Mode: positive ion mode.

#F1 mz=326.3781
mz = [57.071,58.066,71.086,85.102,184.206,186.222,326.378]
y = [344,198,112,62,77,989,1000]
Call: [M]+ of C22H48N: Didecyl-dimethylammonium, CCCCCCCCCC[N+](C)(C)CCCCCCCCCC, or an isomer much like it. Observed at 9.7 min.
Ranked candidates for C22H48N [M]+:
- Didecyl-dimethylammonium, CCCCCCCCCC[N+](C)(C)CCCCCCCCCC: 0.97
- other: 0.03

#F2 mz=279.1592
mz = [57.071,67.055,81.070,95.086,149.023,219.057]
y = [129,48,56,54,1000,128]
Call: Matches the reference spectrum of Dibutyl phthalate. Formula C16H22O4, ion [M+H]+, structure CCCCOC(=O)c1ccccc1C(=O)OCCCC. Ambiguous: O=C1CCC2(CC1)OOC1(O2)C2CC3CC(C2)CC1C3 fits too. Observed at 10.2 min.

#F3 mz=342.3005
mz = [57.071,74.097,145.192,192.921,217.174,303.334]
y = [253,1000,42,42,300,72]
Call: Composition C20H40NO3+; not identified further. Observed at 9.9 min.

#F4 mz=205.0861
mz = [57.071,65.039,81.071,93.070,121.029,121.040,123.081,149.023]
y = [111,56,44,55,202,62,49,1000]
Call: Composition C12H13O3+; not identified further. Observed at 10.3 min.

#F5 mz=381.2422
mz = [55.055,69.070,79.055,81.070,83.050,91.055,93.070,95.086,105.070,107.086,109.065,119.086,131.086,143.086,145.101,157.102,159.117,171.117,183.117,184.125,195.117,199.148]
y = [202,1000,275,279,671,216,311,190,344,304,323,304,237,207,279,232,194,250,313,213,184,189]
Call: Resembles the [M+H]+ spectrum of Drospirenone (CC12CCC(=O)C=C1C1CC1C1C2CCC2(C)C1C1CC1C21CCC(=O)O1, m/z 367.2268); the precursor differs by +CH2. 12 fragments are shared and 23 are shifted. Ion C25H33O3+, neutral C25H32O3. Treat the relationship as a lead only. Observed at 9.8 min.

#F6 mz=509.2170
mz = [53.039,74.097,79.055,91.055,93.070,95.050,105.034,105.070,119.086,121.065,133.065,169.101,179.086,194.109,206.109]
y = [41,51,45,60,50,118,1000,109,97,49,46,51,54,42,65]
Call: Composition C29H33O8+; not identified further. Observed at 9.4 min.

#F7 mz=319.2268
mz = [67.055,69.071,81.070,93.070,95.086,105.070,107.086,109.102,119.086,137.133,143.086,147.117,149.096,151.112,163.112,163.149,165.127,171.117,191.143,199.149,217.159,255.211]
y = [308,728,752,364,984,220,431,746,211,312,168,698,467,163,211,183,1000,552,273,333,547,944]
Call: Composition C20H31O3+; not identified further. Observed at 10.0 min.

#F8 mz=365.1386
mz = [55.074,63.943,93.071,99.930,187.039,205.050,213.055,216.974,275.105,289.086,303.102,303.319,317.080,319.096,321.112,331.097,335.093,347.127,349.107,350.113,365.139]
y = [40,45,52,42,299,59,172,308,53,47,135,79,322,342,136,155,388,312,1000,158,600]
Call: Likely formula C22H20O5 ([M+H]+, ion C22H21O5+). Observed at 9.9 min.
Ranked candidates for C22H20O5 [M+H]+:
- COc1ccc(-c2coc3c4c(ccc3c2=O)OC(C)(C)C=C4)cc1OC: 0.45
- COc1ccc(-c2cc(=O)c3ccc4c(c3o2)C=CC(C)(C)O4)cc1OC: 0.05
- COc1cccc(-c2cc(=O)c3ccc4c(c3o2)C=CC(C)(C)O4)c1OC: 0.04
- other: 0.46

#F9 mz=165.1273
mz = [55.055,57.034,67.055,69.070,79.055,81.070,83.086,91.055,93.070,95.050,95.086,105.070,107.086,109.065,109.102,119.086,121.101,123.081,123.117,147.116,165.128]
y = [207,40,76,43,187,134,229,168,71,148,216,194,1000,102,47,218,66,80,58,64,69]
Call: Composition C11H17O+; not identified further. Observed at 9.8 min.

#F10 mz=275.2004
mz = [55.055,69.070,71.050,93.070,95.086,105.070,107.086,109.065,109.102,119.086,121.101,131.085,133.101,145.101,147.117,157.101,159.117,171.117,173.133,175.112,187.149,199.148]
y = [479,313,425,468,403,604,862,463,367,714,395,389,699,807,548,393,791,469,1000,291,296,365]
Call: Composition C18H27O2+; not identified further. Observed at 9.8 min.

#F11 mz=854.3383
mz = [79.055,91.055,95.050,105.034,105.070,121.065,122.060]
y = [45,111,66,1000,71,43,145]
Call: [M+H]+ of Paclitaxel (C47H51NO14); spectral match. c1ccccc1C(=O)OC1C2C3(OC(C)=O)COC3CC(O)C2(C)C(=O)C(OC(C)=O)C2=C(C)C(OC(=O)C(O)C(N=C(O)c3ccccc3)c3ccccc3)CC1(O)C2(C)C The spectrum does not separate it from Taxol (CC(=O)OC1=C2C(C)C(OC(=O)C(O)C(NC(=O)c3ccccc3)c3ccccc3)CC(O)(C(OC(=O)c3ccccc3)C3C4(OC(C)=O)COC4CC(O)C3(C)C1=O)C2(C)C). Observed at 9.4 min.

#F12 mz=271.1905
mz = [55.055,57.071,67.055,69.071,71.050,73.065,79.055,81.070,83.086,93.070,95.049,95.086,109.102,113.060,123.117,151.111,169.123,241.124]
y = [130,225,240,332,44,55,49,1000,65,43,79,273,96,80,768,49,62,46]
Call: Likely formula C15H26O4 ([M+H]+, ion C15H27O4+). Observed at 10.1 min.

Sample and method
MS platform: Q Exactive HF
Preparation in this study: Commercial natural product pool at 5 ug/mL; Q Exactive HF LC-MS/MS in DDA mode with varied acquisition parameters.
Dose: 5 ug/mL
Material: commercial natural products pool
Method: DDA, NCE 50
Dataset: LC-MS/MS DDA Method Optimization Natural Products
Tags: Natural compounds, Parameters, DDA
Accession: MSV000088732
